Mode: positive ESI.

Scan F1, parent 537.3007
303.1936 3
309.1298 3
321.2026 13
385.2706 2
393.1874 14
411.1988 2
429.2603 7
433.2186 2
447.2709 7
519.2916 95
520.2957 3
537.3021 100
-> Ion C27H46NaO9+, likely [M+Na]+ of C27H46O9; structure open. (p = 0.98). Elutes at 16.0 min.
Annotated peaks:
  321.2026: C17H30NaO4+
  393.1874: C19H30NaO7+ loss of C8H16O2
  519.2916: C27H44NaO8+ loss of H2O
  537.3021: C27H46NaO9+ precursor

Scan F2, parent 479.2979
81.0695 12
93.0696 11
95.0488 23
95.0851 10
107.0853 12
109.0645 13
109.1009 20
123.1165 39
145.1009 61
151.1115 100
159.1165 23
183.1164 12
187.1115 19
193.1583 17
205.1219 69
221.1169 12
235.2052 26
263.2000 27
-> Composition C27H43O7+; not identified further. (p = 0.98). Elutes at 16.0 min.
Annotated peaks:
  81.0695: C6H9+
  93.0696: C7H9+
  95.0488: C6H7O+
  95.0851: C7H11+
  107.0853: C8H11+
  109.0645: C7H9O+
  109.1009: C8H13+
  123.1165: C9H15+
  145.1009: C11H13+
  151.1115: C10H15O+
  159.1165: C12H15+
  183.1164: C14H15+
  187.1115: C13H15O+
  193.1583: C13H21O+
  205.1219: C13H17O2+
  221.1169: C13H17O3+
  235.2052: C16H27O+
  263.2000: C17H27O2+

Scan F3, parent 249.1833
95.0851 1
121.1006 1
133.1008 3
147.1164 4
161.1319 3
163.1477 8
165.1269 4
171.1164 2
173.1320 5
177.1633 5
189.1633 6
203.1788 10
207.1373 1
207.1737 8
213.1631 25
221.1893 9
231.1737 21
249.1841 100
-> Ion C16H25O2+, likely [M+H]+ of C16H24O2; structure open. (p = 0.77). Elutes at 16.2 min.
Annotated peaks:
  95.0851: C7H11+ loss of C9H14O2
  121.1006: C9H13+ loss of C7H12O2
  133.1008: C10H13+ loss of C6H12O2
  147.1164: C11H15+ loss of C5H10O2
  161.1319: C12H17+ loss of C4H8O2
  163.1477: C12H19+ loss of C4H6O2
  165.1269: C11H17O+ loss of C5H8O
  171.1164: C13H15+ loss of C3H10O2
  173.1320: C13H17+ loss of C3H8O2
  177.1633: C13H21+ loss of C3H4O2
  189.1633: C14H21+ loss of C2H4O2
  203.1788: C15H23+ loss of CH2O2
  207.1373: C13H19O2+ loss of C3H6
  207.1737: C14H23O+ loss of C2H2O
  213.1631: C16H21+ loss of 2 H2O
  221.1893: C15H25O+ loss of CO
  231.1737: C16H23O+ loss of H2O
  249.1841: C16H25O2+ precursor

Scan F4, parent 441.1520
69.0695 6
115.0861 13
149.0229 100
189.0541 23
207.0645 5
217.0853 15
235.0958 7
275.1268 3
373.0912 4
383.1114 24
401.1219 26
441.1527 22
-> Composition C24H25O8+; not identified further. (p = 0.94). Elutes at 16.2 min.
Annotated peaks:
  69.0695: C5H9+
  149.0229: C8H5O3+
  189.0541: C11H9O3+
  207.0645: C11H11O4+
  217.0853: C13H13O3+
  235.0958: C13H15O4+
  383.1114: C21H19O7+ loss of C3H6O
  401.1219: C21H21O8+ loss of C3H4
  441.1527: C24H25O8+ precursor

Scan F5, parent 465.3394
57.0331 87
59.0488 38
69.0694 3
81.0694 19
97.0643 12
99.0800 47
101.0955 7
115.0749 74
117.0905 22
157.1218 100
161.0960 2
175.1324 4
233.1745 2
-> Composition C24H49O8+; not identified further. (p = 0.99). Elutes at 16.2 min.
Annotated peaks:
  57.0331: C3H5O+
  59.0488: C3H7O+
  81.0694: C6H9+
  97.0643: C6H9O+
  99.0800: C6H11O+
  101.0955: C6H13O+
  115.0749: C6H11O2+
  117.0905: C6H13O2+
  157.1218: C9H17O2+

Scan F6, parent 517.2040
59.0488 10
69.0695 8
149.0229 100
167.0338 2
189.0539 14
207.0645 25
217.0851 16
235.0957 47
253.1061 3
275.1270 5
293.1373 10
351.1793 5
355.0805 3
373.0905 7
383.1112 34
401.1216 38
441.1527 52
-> Ion formula probably C27H33O10+. (p = 0.81). Elutes at 16.3 min.
Annotated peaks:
  59.0488: C3H7O+
  69.0695: C5H9+
  149.0229: C8H5O3+
  189.0539: C11H9O3+
  207.0645: C11H11O4+
  217.0851: C13H13O3+
  235.0957: C13H15O4+
  275.1270: C16H19O4+
  293.1373: C16H21O5+
  351.1793: C19H27O6+ loss of C8H6O4
  373.0905: C19H17O8+ loss of C8H16O2
  383.1112: C21H19O7+ loss of C6H14O3
  401.1216: C21H21O8+ loss of C6H12O2
  441.1527: C24H25O8+ loss of C3H8O2

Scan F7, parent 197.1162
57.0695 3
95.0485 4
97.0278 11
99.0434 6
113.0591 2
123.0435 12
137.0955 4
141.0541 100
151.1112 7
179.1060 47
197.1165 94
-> Ion C11H17O3+, likely [M+H]+ of C11H16O3; structure open. (p = 0.85). Elutes at 16.4 min.
Annotated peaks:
  97.0278: C5H5O2+ loss of C6H12O
  99.0434: C5H7O2+ loss of C6H10O
  123.0435: C7H7O2+ loss of C4H10O
  141.0541: C7H9O3+ loss of C4H8
  151.1112: C10H15O+ loss of CH2O2
  179.1060: C11H15O2+ loss of H2O
  197.1165: C11H17O3+ precursor
Structure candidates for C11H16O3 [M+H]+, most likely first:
  5,5-dimethyl-2-(2-oxopropyl)cyclohexane-1,3-dione, CC(=O)CC1C(=O)CC(C)(C)CC1=O, p=7%
  2-tert-butyl-4,8-dioxatricyclo[4.2.1.03,7]nonan-5-one, CC(C)(C)C1C2CC3C(=O)OC1C3O2, p=3%
  something else, p=90%

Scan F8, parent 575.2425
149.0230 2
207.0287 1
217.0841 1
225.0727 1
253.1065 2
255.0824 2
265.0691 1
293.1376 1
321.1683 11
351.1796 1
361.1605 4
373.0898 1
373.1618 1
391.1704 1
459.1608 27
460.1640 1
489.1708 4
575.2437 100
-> Ion C28H40NaO11+, likely [M+Na]+ of C28H40O11; structure open. (p = 0.93). Elutes at 16.5 min.
Annotated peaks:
  149.0230: C8H5O3+
  253.1065: C13H17O5+
  255.0824: C10H16NaO6+
  321.1683: C18H25O5+
  351.1796: C19H27O6+
  361.1605: C18H26NaO6+
  373.0898: C17H18NaO8+
  459.1608: C22H28NaO9+ loss of C6H12O2
  489.1708: C23H30NaO10+ loss of C5H10O
  575.2437: C28H40NaO11+ precursor

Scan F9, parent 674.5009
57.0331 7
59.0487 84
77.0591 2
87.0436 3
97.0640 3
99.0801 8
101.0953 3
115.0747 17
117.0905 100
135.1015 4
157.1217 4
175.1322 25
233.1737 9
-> PPG (11), CC(O)COC(C)COC(C)COC(C)COC(C)COC(C)COC(C)COC(C)COC(C)COC(C)COC(C)CO; C33H68O12, [M+NH4]+. No standard was run. Likely class: Organooxygen compounds. (p = 0.92). Elutes at 16.5 min.
Annotated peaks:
  57.0331: C3H5O+
  59.0487: C3H7O+
  99.0801: C6H11O+
  115.0747: C6H11O2+
  117.0905: C6H13O2+
  135.1015: C6H15O3+
  175.1322: C9H19O3+
  233.1737: C12H25O4+
Structure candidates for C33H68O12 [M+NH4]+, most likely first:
  PPG (11), CC(O)COC(C)COC(C)COC(C)COC(C)COC(C)COC(C)COC(C)COC(C)COC(C)COC(C)CO, p=92%
  something else, p=8%

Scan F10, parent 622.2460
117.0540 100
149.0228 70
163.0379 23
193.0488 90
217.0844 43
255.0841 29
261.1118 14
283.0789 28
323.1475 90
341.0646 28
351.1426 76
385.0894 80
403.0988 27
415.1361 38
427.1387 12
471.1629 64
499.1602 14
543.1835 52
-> Ion C30H40NO13+, likely [M+NH4]+ of C30H36O13; structure open. Likely class: Carboxylic acids and derivatives. (p = 0.97). Elutes at 16.6 min.
Annotated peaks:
  117.0540: C5H9O3+
  149.0228: C8H5O3+
  163.0379: C9H7O3+
  193.0488: C10H9O4+
  217.0844: C13H13O3+
  261.1118: C15H17O4+
  323.1475: C17H23O6+
  341.0646: C18H13O7+
  351.1426: C18H23O7+
  385.0894: C20H17O8+
  415.1361: C22H23O8+
  427.1387: C23H23O8+ loss of C7H17NO5
  471.1629: C25H27O9+ loss of C5H13NO4
  543.1835: C28H31O11+ loss of C2H9NO2

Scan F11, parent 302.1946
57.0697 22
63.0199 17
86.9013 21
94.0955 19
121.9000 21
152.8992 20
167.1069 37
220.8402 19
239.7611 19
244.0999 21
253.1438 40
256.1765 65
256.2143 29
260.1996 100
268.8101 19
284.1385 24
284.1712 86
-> Unknown. Elutes at 16.8 min.

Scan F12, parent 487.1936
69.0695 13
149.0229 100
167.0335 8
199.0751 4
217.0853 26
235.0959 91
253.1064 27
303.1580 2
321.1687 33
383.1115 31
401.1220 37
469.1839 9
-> Composition C26H31O9+; not identified further. (p = 0.94). Elutes at 16.8 min.
Annotated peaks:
  69.0695: C5H9+
  149.0229: C8H5O3+
  167.0335: C8H7O4+
  199.0751: C13H11O2+
  217.0853: C13H13O3+
  235.0959: C13H15O4+
  253.1064: C13H17O5+
  321.1687: C18H25O5+ loss of C8H6O4
  383.1115: C21H19O7+ loss of C5H12O2
  401.1220: C21H21O8+ loss of C5H10O
  469.1839: C26H29O8+ loss of H2O

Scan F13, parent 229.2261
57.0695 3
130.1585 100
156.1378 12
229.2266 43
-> Ion C13H29N2O+, likely [M+H]+ of C13H28N2O; structure open. (p = 0.96). Elutes at 16.8 min.
Annotated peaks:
  130.1585: C8H20N+ loss of C5H9NO
  156.1378: C9H18NO+ loss of C4H11N
  229.2266: C13H29N2O+ precursor
Structure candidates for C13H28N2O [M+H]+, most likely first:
  1,1,3-tributylurea, CCCCNC(=O)N(CCCC)CCCC, p=22%
  something else, p=78%

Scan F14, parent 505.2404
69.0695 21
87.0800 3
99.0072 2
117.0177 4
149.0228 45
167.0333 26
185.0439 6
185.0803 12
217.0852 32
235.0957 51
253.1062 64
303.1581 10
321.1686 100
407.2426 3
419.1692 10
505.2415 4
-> Ion formula probably C27H37O9+. (p = 0.64). Elutes at 17.0 min.
Annotated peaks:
  69.0695: C5H9+
  149.0228: C8H5O3+
  167.0333: C8H7O4+
  185.0439: C8H9O5+
  185.0803: C9H13O4+
  217.0852: C13H13O3+
  235.0957: C13H15O4+
  253.1062: C13H17O5+
  303.1581: C18H23O4+
  321.1686: C18H25O5+ loss of C9H12O4
  419.1692: C22H27O8+ loss of C5H10O
  505.2415: C27H37O9+ precursor

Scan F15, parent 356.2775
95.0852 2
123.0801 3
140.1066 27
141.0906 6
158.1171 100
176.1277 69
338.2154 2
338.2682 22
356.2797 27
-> Composition C20H38NO4+; not identified further. (p = 1.00). Elutes at 17.1 min.
Annotated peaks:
  140.1066: C8H14NO+
  141.0906: C8H13O2+
  158.1171: C8H16NO2+ loss of C12H22O2
  176.1277: C8H18NO3+ loss of C12H20O
  338.2682: C20H36NO3+ loss of H2O
  356.2797: C20H38NO4+ precursor

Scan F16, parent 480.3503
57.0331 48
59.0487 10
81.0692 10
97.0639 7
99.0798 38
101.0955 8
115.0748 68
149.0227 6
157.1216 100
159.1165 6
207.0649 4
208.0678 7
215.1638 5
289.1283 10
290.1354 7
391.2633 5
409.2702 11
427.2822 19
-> Ion C24H50NO8+, likely [M+NH4]+ of C24H46O8; structure open. (p = 0.93). Elutes at 17.1 min.
Annotated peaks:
  57.0331: C3H5O+
  59.0487: C3H7O+
  81.0692: C6H9+
  97.0639: C6H9O+
  99.0798: C6H11O+
  101.0955: C6H13O+
  115.0748: C6H11O2+
  149.0227: C8H5O3+
  157.1216: C9H17O2+
  159.1165: C12H15+
  207.0649: C11H11O4+
  215.1638: C12H23O3+

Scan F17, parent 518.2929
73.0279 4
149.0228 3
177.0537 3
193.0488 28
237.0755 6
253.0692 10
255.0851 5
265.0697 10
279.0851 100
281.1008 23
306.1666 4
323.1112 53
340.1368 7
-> Unassigned. Elutes at 17.2 min.

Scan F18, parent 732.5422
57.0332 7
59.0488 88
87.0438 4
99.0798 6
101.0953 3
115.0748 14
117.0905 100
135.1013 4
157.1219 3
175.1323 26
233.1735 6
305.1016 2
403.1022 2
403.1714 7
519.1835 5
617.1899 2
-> PPG (12), CC(O)COC(C)COC(C)COC(C)COC(C)COC(C)COC(C)COC(C)COC(C)COC(C)COC(C)COC(C)CO; C36H74O13, [M+NH4]+. No standard was run. Likely class: Organooxygen compounds. (p = 0.93). Elutes at 17.4 min.
Annotated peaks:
  57.0332: C3H5O+
  59.0488: C3H7O+
  99.0798: C6H11O+
  115.0748: C6H11O2+
  117.0905: C6H13O2+
  175.1323: C9H19O3+
  233.1735: C12H25O4+
Structure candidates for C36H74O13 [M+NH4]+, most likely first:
  PPG (12), CC(O)COC(C)COC(C)COC(C)COC(C)COC(C)COC(C)COC(C)COC(C)COC(C)COC(C)COC(C)CO, p=93%
  something else, p=7%

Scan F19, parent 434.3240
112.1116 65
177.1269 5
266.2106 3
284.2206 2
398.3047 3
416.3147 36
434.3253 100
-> Composition C26H44NO4+; not identified further. (p = 1.00). Elutes at 17.4 min.
Annotated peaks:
  112.1116: C7H14N+
  177.1269: C12H17O+
  398.3047: C26H40NO2+ loss of 2 H2O
  416.3147: C26H42NO3+ loss of H2O
  434.3253: C26H44NO4+ precursor

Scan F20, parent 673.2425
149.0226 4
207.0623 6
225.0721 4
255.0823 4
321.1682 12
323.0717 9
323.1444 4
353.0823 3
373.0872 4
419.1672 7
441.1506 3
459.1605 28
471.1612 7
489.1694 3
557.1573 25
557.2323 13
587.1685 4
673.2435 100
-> Ion C32H42NaO14+, likely [M+Na]+ of C32H42O14; structure open. (p = 0.94). Elutes at 17.5 min.
Annotated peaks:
  149.0226: C8H5O3+
  207.0623: C9H12NaO4+
  225.0721: C9H14NaO5+
  255.0823: C10H16NaO6+
  321.1682: C18H25O5+
  323.0717: C13H16NaO8+
  323.1444: C15H24NaO6+
  353.0823: C14H18NaO9+
  373.0872: C17H18NaO8+
  441.1506: C22H26NaO8+
  459.1605: C22H28NaO9+
  471.1612: C23H28NaO9+
  489.1694: C23H30NaO10+ loss of C9H12O4
  557.2323: C28H38NaO10+ loss of C4H4O4
  673.2435: C32H42NaO14+ precursor

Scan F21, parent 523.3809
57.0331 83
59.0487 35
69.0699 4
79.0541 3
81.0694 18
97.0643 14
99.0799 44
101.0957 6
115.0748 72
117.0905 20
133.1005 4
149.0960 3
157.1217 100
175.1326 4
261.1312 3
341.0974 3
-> Composition C27H55O9+; not identified further. (p = 0.94). Elutes at 17.5 min.
Annotated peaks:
  57.0331: C3H5O+
  59.0487: C3H7O+
  81.0694: C6H9+
  97.0643: C6H9O+
  99.0799: C6H11O+
  101.0957: C6H13O+
  115.0748: C6H11O2+
  117.0905: C6H13O2+
  157.1217: C9H17O2+
  175.1326: C9H19O3+

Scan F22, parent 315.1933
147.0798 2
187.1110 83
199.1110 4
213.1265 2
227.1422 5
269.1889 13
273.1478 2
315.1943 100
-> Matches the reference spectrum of 1,4a-dimethyl-9-oxo-7-propan-2-yl-3,4,10,10a-tetrahydro-2H-phenanthrene-1-carboxylic acid. Formula C20H26O3, ion [M+H]+, structure CC(C)c1ccc2c(c1)C(=O)CC1C(C)(C(=O)O)CCCC21C. Elutes at 17.6 min.
Annotated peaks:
  147.0798: C10H11O+ loss of C10H16O2
  187.1110: C13H15O+ loss of C7H12O2
  199.1110: C14H15O+ loss of C6H12O2
  213.1265: C15H17O+ loss of C5H10O2
  227.1422: C16H19O+ loss of C4H8O2
  269.1889: C19H25O+ loss of CH2O2
  273.1478: C17H21O3+ loss of C3H6
  315.1943: C20H27O3+ precursor

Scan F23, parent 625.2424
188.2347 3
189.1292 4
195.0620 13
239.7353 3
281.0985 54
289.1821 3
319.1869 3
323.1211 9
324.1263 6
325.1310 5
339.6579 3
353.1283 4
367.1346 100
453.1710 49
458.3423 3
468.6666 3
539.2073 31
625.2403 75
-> Not annotated. Elutes at 17.6 min.

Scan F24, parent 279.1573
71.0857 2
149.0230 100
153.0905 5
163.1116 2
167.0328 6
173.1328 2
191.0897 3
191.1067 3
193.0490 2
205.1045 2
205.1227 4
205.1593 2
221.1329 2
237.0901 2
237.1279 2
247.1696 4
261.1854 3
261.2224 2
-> Ion C16H23O4+, likely [M+H]+ of C16H22O4; structure open. (p = 1.00). Elutes at 17.6 min.
Annotated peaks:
  149.0230: C8H5O3+ loss of C8H18O
  153.0905: C9H13O2+ loss of C7H10O2
  167.0328: C8H7O4+ loss of C8H16
Structure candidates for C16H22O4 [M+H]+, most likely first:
  Dibutyl phthalate, CCCCOC(=O)c1ccccc1C(=O)OCCCC, p=30%
  MEHP, CCCCC(CC)COC(=O)c1ccccc1C(=O)O, p=9%
  Diisobutyl phthalate, CC(C)COC(=O)c1ccccc1C(=O)OCC(C)C, p=9%
  Octyl hydrogen phthalate, CCCCCCCCOC(=O)c1ccccc1C(=O)O, p=7%
  di-sec-butyl phthalate, CCC(C)OC(=O)c1ccccc1C(=O)OC(C)CC, p=5%
  something else, p=40%

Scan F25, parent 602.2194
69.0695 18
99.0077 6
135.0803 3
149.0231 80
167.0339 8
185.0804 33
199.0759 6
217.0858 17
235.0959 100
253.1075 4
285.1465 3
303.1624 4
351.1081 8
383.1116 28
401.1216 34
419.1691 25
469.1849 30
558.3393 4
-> Ion C30H36NO12+, likely [M+NH4]+ of C30H32O12; structure open. Likely class: Carboxylic acids and derivatives. (p = 0.99). Elutes at 17.6 min.
Annotated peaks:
  69.0695: C5H9+
  99.0077: C4H3O3+
  149.0231: C8H5O3+
  167.0339: C8H7O4+
  185.0804: C9H13O4+
  217.0858: C13H13O3+
  235.0959: C13H15O4+
  383.1116: C21H19O7+
  401.1216: C21H21O8+
  419.1691: C22H27O8+ loss of C8H9NO4
  469.1849: C26H29O8+ loss of C4H7NO4
Structure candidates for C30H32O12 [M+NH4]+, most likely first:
  CC(C)(COC(=O)C=CC(=O)O)COC(=O)c1ccc(C(=O)OCC(C)(C)COC(=O)c2ccc(C(=O)O)cc2)cc1 (in silico), p=12%
  something else, p=88%

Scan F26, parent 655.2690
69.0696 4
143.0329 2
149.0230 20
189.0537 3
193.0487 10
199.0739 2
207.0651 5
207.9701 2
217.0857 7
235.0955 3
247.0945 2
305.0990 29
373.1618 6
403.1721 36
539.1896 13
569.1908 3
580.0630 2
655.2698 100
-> Ion C33H44NaO12+, likely [M+Na]+ of C33H44O12; structure open. (p = 0.90). Elutes at 17.8 min.
Annotated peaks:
  69.0696: C5H9+
  143.0329: C6H7O4+
  149.0230: C8H5O3+
  189.0537: C11H9O3+
  193.0487: C10H9O4+
  199.0739: C13H11O2+
  207.0651: C11H11O4+
  217.0857: C13H13O3+
  235.0955: C13H15O4+
  247.0945: C14H15O4+
  305.0990: C14H18NaO6+
  655.2698: C33H44NaO12+ precursor

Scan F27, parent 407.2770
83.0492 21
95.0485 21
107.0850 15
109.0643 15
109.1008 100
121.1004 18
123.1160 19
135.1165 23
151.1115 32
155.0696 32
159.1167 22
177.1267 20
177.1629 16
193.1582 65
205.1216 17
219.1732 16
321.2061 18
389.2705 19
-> Composition C24H39O5+; not identified further. (p = 1.00). Elutes at 17.8 min.
Annotated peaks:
  83.0492: C5H7O+
  95.0485: C6H7O+
  107.0850: C8H11+
  109.0643: C7H9O+
  109.1008: C8H13+
  121.1004: C9H13+
  123.1160: C9H15+
  135.1165: C10H15+
  151.1115: C10H15O+
  155.0696: C8H11O3+
  159.1167: C12H15+
  177.1267: C12H17O+
  177.1629: C13H21+
  193.1582: C13H21O+
  205.1216: C13H17O2+
  219.1732: C15H23O+ loss of C9H16O4
  321.2061: C19H29O4+ loss of C5H10O

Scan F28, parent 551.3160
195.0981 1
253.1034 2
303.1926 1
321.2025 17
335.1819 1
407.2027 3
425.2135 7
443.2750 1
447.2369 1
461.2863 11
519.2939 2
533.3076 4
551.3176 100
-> Ion C28H48NaO9+, likely [M+Na]+ of C28H48O9; structure open. (p = 0.99). Elutes at 17.9 min.
Annotated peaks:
  195.0981: C9H16NaO3+
  253.1034: C11H18NaO5+
  303.1926: C17H28NaO3+
  321.2025: C17H30NaO4+
  335.1819: C17H28NaO5+
  407.2027: C20H32NaO7+ loss of C8H16O2
  425.2135: C20H34NaO8+ loss of C8H14O
  443.2750: C25H40NaO5+ loss of C3H8O4
  533.3076: C28H46NaO8+ loss of H2O
  551.3176: C28H48NaO9+ precursor

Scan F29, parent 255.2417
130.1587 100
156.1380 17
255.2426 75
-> Ion C15H31N2O+, likely [M+H]+ of C15H30N2O; structure open. Likely class: Organic carbonic acids and derivatives. (p = 0.99). Elutes at 18.0 min.
Annotated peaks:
  130.1587: C8H20N+ loss of C7H11NO
  156.1380: C9H18NO+ loss of C6H13N
  255.2426: C15H31N2O+ precursor
Structure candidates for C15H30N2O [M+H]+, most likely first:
  1,1-dibutyl-3-cyclohexylurea, CCCCN(CCCC)C(=O)NC1CCCCC1, p=32%
  3-cyclohexyl-1,1-bis(2-methylpropyl)urea, CC(C)CN(CC(C)C)C(=O)NC1CCCCC1, p=17%
  something else, p=51%

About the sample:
Source given for the study: environmental samples
Mass spectrometer: LTQ Orbitrap Elite
Sample: extract: solid phase extraction, PPL 200 mg; material: bulk seawater dissolved organic matter
Project: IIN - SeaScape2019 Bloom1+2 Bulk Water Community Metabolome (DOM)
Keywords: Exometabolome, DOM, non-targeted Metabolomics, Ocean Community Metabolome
